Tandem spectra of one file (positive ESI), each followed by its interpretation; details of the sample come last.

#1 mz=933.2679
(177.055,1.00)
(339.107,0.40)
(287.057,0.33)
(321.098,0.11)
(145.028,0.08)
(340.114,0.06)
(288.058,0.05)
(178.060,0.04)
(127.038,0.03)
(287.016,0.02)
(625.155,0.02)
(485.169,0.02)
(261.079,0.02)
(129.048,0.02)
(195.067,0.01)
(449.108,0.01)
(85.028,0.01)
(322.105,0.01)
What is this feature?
Composition C43H49O23+; not identified further. Likely class: Flavonoids. Retention time: 2.2 min.

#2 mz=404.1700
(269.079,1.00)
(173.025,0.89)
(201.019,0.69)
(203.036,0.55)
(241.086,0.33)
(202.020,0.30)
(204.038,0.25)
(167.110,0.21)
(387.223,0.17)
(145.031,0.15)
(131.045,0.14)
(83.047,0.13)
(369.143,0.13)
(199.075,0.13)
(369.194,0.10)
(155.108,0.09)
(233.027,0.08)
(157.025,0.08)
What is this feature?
Composition C21H26NO7+; not identified further. Likely class: Coumarins and derivatives. Retention time: 3.2 min.

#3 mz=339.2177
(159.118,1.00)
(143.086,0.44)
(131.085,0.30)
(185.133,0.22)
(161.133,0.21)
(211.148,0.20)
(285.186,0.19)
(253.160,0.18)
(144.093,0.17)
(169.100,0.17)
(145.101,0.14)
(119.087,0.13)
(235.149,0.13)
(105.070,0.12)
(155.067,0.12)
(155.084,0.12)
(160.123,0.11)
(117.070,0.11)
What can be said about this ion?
Composition C19H31O5+; not identified further. Retention time: 2.9 min.

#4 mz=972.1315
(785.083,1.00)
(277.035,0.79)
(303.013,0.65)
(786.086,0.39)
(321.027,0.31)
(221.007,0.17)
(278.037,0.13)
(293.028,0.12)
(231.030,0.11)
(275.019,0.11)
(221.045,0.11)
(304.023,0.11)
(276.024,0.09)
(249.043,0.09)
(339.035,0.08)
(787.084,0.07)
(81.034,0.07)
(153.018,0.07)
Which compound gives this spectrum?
Composition C41H34NO27+; not identified further. Likely class: Tannins. Retention time: 2.1 min.

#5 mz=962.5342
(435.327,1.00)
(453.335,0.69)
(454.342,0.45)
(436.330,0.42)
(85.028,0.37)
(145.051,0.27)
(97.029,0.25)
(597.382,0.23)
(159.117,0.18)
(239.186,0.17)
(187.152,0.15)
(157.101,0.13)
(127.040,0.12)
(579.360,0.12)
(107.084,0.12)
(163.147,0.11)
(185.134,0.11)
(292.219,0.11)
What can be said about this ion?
Composition C47H80NO19+; not identified further. Likely class: Steroids and steroid derivatives. Retention time: 2.5 min.

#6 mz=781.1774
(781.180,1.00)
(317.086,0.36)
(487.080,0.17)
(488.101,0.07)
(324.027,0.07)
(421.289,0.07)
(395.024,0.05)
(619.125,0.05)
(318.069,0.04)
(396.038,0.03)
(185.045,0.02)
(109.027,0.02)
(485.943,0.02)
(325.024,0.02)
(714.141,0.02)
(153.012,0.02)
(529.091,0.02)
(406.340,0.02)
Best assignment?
C32H38NaO21+; most likely C32H38O21 as [M+Na]+. No structure assigned. Likely class: Flavonoids. Retention time: 2.0 min.
Ranked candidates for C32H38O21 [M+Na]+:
  0.14 O=c1c(OC2OC(CO)C(O)C(O)C2OC2OCC(O)C(O)C2O)c(-c2ccc(O)c(O)c2)oc2cc(OC3OC(CO)C(O)C(O)C3O)cc(O)c12
  0.04 O=c1c(OC2OC(CO)C(O)C(O)C2OC2OCC(O)C(O)C2O)c(-c2ccc(O)c(OC3OC(CO)C(O)C(O)C3O)c2)oc2cc(O)cc(O)c12
  0.82 none of these

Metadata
Mass spectrometer: Maxis II HD Bruker q-TOF
Run details: material: 3-methyl-1-(2,4,6-trihydroxyphenyl)butan-1-one; run type: standard
Title: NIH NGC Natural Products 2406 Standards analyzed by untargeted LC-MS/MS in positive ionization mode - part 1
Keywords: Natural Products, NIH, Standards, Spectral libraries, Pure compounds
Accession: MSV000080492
